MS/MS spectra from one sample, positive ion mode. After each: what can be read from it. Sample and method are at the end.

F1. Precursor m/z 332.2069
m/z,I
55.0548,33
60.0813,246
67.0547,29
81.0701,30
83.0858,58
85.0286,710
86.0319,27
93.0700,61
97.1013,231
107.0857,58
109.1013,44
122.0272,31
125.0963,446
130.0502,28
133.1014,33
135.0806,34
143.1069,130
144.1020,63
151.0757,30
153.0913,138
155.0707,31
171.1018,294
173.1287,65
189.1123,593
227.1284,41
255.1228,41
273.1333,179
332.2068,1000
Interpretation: Lipid: CAR 9:1;O2 (C16H29NO6, [M+H]+). RT = 2.2 min.
Peaks: 332.2068 C16H30NO6+ (precursor); 273.1333 C13H21O6+ (loss of C3H9N); 255.1228 C13H19O5+ (loss of C3H11NO); 227.1284 C12H19O4+ (loss of C4H11NO2); 189.1123 C9H17O4+ (loss of C7H13NO2); 171.1018 C9H15O3+ (loss of C7H15NO3); 155.0707 C8H11O3+ (loss of C8H19NO3); 153.0913 C9H13O2+ (loss of C7H17NO4); 151.0757 C9H11O2+ (loss of C7H19NO4); 144.1020 C7H14NO2+ (loss of C9H16O4); 143.1069 C8H15O2+ (loss of C8H15NO4); 135.0806 C9H11O+ (loss of C7H19NO5); 133.1014 C10H13+ (loss of C6H17NO6); 125.0963 C8H13O+; 109.1013 C8H13+; 107.0857 C8H11+; 97.1013 C7H13+; 93.0700 C7H9+; 85.0286 C4H5O2+; 83.0858 C6H11+; 81.0701 C6H9+; 67.0547 C5H7+; 60.0813 C3H10N+; 55.0548 C4H7+

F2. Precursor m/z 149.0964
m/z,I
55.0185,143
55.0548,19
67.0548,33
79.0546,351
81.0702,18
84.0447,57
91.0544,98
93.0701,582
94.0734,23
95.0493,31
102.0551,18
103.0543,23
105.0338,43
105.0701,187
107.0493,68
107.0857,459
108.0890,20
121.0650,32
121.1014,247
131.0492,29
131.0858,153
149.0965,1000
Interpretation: Composition C10H13O+; not identified further. RT = 2.1 min.
Peaks: 149.0965 C10H13O+ (precursor); 131.0858 C10H11+ (loss of H2O); 121.1014 C9H13+ (loss of CO); 121.0650 C8H9O+ (loss of C2H4); 107.0857 C8H11+ (loss of C2H2O); 107.0493 C7H7O+ (loss of C3H6); 105.0701 C8H9+ (loss of C2H4O); 105.0338 C7H5O+ (loss of C3H8); 95.0493 C6H7O+ (loss of C4H6); 93.0701 C7H9+ (loss of C3H4O); 91.0544 C7H7+ (loss of C3H6O); 79.0546 C6H7+ (loss of C4H6O); 67.0548 C5H7+ (loss of C5H6O); 55.0185 C3H3O+ (loss of C7H10)

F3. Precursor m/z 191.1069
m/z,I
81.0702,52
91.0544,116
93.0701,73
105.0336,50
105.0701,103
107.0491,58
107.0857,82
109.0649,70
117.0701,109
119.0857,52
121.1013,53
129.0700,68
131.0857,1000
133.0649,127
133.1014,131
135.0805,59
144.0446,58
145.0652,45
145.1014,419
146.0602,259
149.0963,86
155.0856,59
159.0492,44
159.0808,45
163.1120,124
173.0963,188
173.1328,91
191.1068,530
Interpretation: Composition C12H15O2+; not identified further. RT = 2.2 min.
Peaks: 191.1068 C12H15O2+ (precursor); 173.0963 C12H13O+ (loss of H2O); 163.1120 C11H15O+ (loss of CO); 159.0808 C11H11O+ (loss of CH4O); 155.0856 C12H11+ (loss of 2 H2O); 149.0963 C10H13O+ (loss of C2H2O); 145.1014 C11H13+ (loss of CH2O2); 145.0652 C10H9O+ (loss of C2H6O); 135.0805 C9H11O+ (loss of C3H4O); 133.1014 C10H13+ (loss of C2H2O2); 133.0649 C9H9O+ (loss of C3H6O); 131.0857 C10H11+ (loss of C2H4O2); 129.0700 C10H9+ (loss of C2H6O2); 121.1013 C9H13+ (loss of C3H2O2); 119.0857 C9H11+ (loss of C3H4O2); 117.0701 C9H9+ (loss of C3H6O2); 109.0649 C7H9O+ (loss of C5H6O); 107.0857 C8H11+ (loss of C4H4O2); 107.0491 C7H7O+ (loss of C5H8O); 105.0701 C8H9+ (loss of C4H6O2); 105.0336 C7H5O+ (loss of C5H10O); 93.0701 C7H9+ (loss of C5H6O2); 91.0544 C7H7+ (loss of C5H8O2); 81.0702 C6H9+ (loss of C6H6O2)

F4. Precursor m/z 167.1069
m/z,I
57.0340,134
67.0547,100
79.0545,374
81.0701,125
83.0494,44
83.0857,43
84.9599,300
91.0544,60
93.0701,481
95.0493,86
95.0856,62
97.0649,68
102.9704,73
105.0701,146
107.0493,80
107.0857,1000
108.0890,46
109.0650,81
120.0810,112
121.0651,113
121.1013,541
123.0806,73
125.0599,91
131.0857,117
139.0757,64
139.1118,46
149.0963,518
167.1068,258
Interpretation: The ion is best explained as C10H15O2+. RT = 2.2 min.
Peaks: 167.1068 C10H15O2+ (precursor); 149.0963 C10H13O+ (loss of H2O); 139.1118 C9H15O+ (loss of CO); 139.0757 C8H11O2+ (loss of C2H4); 131.0857 C10H11+ (loss of 2 H2O); 125.0599 C7H9O2+ (loss of C3H6); 123.0806 C8H11O+ (loss of C2H4O); 121.1013 C9H13+ (loss of CH2O2); 121.0651 C8H9O+ (loss of C2H6O); 109.0650 C7H9O+ (loss of C3H6O); 107.0857 C8H11+ (loss of C2H4O2); 107.0493 C7H7O+ (loss of C3H8O); 105.0701 C8H9+ (loss of C2H6O2); 97.0649 C6H9O+ (loss of C4H6O); 95.0856 C7H11+ (loss of C3H4O2); 95.0493 C6H7O+ (loss of C4H8O); 93.0701 C7H9+ (loss of C3H6O2); 91.0544 C7H7+ (loss of C3H8O2); 83.0857 C6H11+ (loss of C4H4O2); 83.0494 C5H7O+ (loss of C5H8O); 81.0701 C6H9+ (loss of C4H6O2); 79.0545 C6H7+ (loss of C4H8O2); 67.0547 C5H7+ (loss of C5H8O2); 57.0340 C3H5O+ (loss of C7H10O)

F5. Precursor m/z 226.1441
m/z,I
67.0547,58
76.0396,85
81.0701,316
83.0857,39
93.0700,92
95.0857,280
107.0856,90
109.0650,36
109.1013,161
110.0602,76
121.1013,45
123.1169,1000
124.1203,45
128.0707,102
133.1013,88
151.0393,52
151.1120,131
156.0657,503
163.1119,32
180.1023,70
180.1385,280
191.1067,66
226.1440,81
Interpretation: Ion C12H20NO3+, likely [M+H]+ of C12H19NO3; structure open. RT = 2.2 min.
Peaks: 226.1440 C12H20NO3+ (precursor); 191.1067 C12H15O2+ (loss of H2O + NH3); 180.1385 C11H18NO+ (loss of CH2O2); 180.1023 C10H14NO2+ (loss of C2H6O); 156.0657 C7H10NO3+ (loss of C5H10); 151.1120 C10H15O+ (loss of C2H5NO2); 133.1013 C10H13+ (loss of C2H7NO3); 128.0707 C6H10NO2+ (loss of C6H10O); 123.1169 C9H15+ (loss of C3H5NO3); 121.1013 C9H13+ (loss of C3H7NO3); 110.0602 C6H8NO+ (loss of C6H12O2); 109.1013 C8H13+ (loss of C4H7NO3); 107.0856 C8H11+ (loss of C4H9NO3); 95.0857 C7H11+ (loss of C5H9NO3); 93.0700 C7H9+ (loss of C5H11NO3); 81.0701 C6H9+ (loss of C6H11NO3); 76.0396 C2H6NO2+ (loss of C10H14O); 67.0547 C5H7+ (loss of C7H13NO3)

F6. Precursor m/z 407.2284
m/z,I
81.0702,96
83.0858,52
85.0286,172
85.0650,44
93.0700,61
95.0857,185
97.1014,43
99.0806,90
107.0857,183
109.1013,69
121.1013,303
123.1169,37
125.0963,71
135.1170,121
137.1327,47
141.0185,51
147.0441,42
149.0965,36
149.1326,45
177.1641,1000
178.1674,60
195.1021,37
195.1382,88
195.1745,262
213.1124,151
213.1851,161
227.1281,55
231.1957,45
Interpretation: Ion C19H35O9+, likely [M+H]+ of C19H34O9; structure open. RT = 2.2 min.
Peaks: 231.1957 C13H27O3+ (loss of C6H8O6); 227.1281 C12H19O4+ (loss of C7H16O5); 213.1851 C13H25O2+ (loss of C6H10O7); 213.1124 C11H17O4+ (loss of C8H18O5); 195.1745 C13H23O+; 195.1382 C12H19O2+; 177.1641 C13H21+; 149.1326 C11H17+; 147.0441 C9H7O2+; 141.0185 C6H5O4+; 137.1327 C10H17+; 135.1170 C10H15+; 125.0963 C8H13O+; 121.1013 C9H13+; 109.1013 C8H13+; 107.0857 C8H11+; 99.0806 C6H11O+; 97.1014 C7H13+; 95.0857 C7H11+; 93.0700 C7H9+; 85.0650 C5H9O+; 85.0286 C4H5O2+; 83.0858 C6H11+; 81.0702 C6H9+

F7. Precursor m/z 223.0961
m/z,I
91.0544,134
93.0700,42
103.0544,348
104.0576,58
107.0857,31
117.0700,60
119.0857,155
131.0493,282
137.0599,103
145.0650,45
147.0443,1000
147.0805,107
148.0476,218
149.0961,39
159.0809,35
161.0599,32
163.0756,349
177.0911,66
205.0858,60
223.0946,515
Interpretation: Unknown. RT = 2.2 min

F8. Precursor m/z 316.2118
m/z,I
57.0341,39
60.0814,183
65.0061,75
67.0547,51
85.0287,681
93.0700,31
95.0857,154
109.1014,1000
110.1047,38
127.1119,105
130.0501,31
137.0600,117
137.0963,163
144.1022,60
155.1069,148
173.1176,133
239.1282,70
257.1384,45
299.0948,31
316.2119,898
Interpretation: CAR 9:1;O, C16H29NO5, [M+H]+; acylcarnitine by its class-specific fragments. Only the carbons, unsaturation and extra oxygens of the chain are known. RT = 2.1 min.
Peaks: 316.2119 C16H30NO5+ (precursor); 257.1384 C13H21O5+ (loss of C3H9N); 239.1282 C13H19O4+ (loss of C3H11NO); 173.1176 C9H17O3+ (loss of C7H13NO2); 155.1069 C9H15O2+ (loss of C7H15NO3); 144.1022 C7H14NO2+ (loss of C9H16O3); 137.0963 C9H13O+ (loss of C7H17NO4); 137.0600 C8H9O2+ (loss of C8H21NO3); 127.1119 C8H15O+ (loss of C8H15NO4); 109.1014 C8H13+; 95.0857 C7H11+; 85.0287 C4H5O2+; 67.0547 C5H7+; 60.0814 C3H10N+

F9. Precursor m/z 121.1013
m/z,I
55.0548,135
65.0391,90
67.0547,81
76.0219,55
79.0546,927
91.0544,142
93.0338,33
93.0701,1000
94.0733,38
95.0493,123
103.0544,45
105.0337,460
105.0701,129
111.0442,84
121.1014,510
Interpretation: Composition C9H13+; not identified further. RT = 2.1 min.
Peaks: 121.1014 C9H13+ (precursor); 105.0701 C8H9+ (loss of CH4); 93.0701 C7H9+ (loss of C2H4); 91.0544 C7H7+ (loss of C2H6); 79.0546 C6H7+ (loss of C3H6); 67.0547 C5H7+ (loss of C4H6); 65.0391 C5H5+ (loss of C4H8); 55.0548 C4H7+ (loss of C5H6)

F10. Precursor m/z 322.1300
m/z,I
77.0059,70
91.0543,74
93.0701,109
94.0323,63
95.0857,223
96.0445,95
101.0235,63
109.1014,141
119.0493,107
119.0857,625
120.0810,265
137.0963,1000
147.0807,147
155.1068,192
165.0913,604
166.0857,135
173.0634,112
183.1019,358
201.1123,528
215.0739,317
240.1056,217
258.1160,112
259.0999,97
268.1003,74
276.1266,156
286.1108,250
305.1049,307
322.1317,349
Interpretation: Ion C13H24NO6S+, likely [M+H]+ of C13H23NO6S; structure open. RT = 2.2 min.
Candidates for C13H23NO6S [M+H]+, with the chance of each: 0.13 NC(CSC(CCCCCCC(=O)O)CC(=O)O)C(=O)O (in silico); 0.87 not listed
Peaks: 322.1317 C13H24NO6S+ (precursor); 305.1049 C13H21O6S+ (loss of NH3); 286.1108 C13H20NO4S+ (loss of 2 H2O); 276.1266 C12H22NO4S+ (loss of CH2O2); 268.1003 C13H18NO3S+ (loss of 3 H2O); 259.0999 C12H19O4S+ (loss of CH5NO2); 258.1160 C12H20NO3S+ (loss of CH2O2 + H2O); 240.1056 C12H18NO2S+ (loss of CH6O4); 215.0739 C10H15O3S+ (loss of C3H9NO3); 201.1123 C10H17O4+ (loss of C3H7NO2S); 183.1019 C10H15O3+ (loss of C3H9NO3S); 173.0634 C8H13O2S+ (loss of C5H11NO4); 166.0857 C9H12NO2+ (loss of C4H12O4S); 165.0913 C10H13O2+ (loss of C3H11NO4S); 155.1068 C9H15O2+ (loss of C4H9NO4S); 147.0807 C10H11O+ (loss of C3H13NO5S); 137.0963 C9H13O+ (loss of C4H11NO5S); 120.0810 C8H10N+; 119.0857 C9H11+; 119.0493 C8H7O+; 109.1014 C8H13+; 101.0235 C4H5O3+; 96.0445 C5H6NO+; 95.0857 C7H11+; 94.0323 C2H8NOS+; 93.0701 C7H9+; 91.0543 C7H7+; 77.0059 C2H5OS+

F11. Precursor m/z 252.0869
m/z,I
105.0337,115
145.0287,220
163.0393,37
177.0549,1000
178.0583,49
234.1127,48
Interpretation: Composition C12H14NO5+; not identified further. RT = 2.1 min.
Peaks: 177.0549 C10H9O3+ (loss of C2H5NO2); 145.0287 C9H5O2+ (loss of C3H9NO3); 105.0337 C7H5O+ (loss of C5H9NO4)

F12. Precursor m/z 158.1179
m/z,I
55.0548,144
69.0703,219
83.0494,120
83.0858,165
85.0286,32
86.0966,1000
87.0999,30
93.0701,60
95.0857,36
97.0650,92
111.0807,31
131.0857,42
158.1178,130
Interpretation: Composition C8H16NO2+; not identified further. RT = 2.2 min.
Candidates for C8H15NO2 [M+H]+, with the chance of each: 0.10 4-amino-5-methylheptane-2,3-dione, CCC(C)C(N)C(=O)C(C)=O; 0.90 not listed
Peaks: 158.1178 C8H16NO2+ (precursor); 97.0650 C6H9O+ (loss of C2H7NO); 93.0701 C7H9+ (loss of CH7NO2); 86.0966 C5H12N+ (loss of C3H4O2); 83.0858 C6H11+ (loss of C2H5NO2); 83.0494 C5H7O+ (loss of C3H9NO); 69.0703 C5H9+ (loss of C3H7NO2); 55.0548 C4H7+ (loss of C4H9NO2)

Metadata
Species: Homo sapiens
Acquired on: Q Exactive
Preparation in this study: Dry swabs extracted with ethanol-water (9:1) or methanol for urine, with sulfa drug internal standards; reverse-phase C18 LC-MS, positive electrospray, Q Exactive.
Clinical group: healthy
Extract: methanol
Material: urine
Method: C18 positive ESI, Q Exactive
Data set: Amerindians UrbanizationGradient
Keywords: feces, urine, skin, urban
Repository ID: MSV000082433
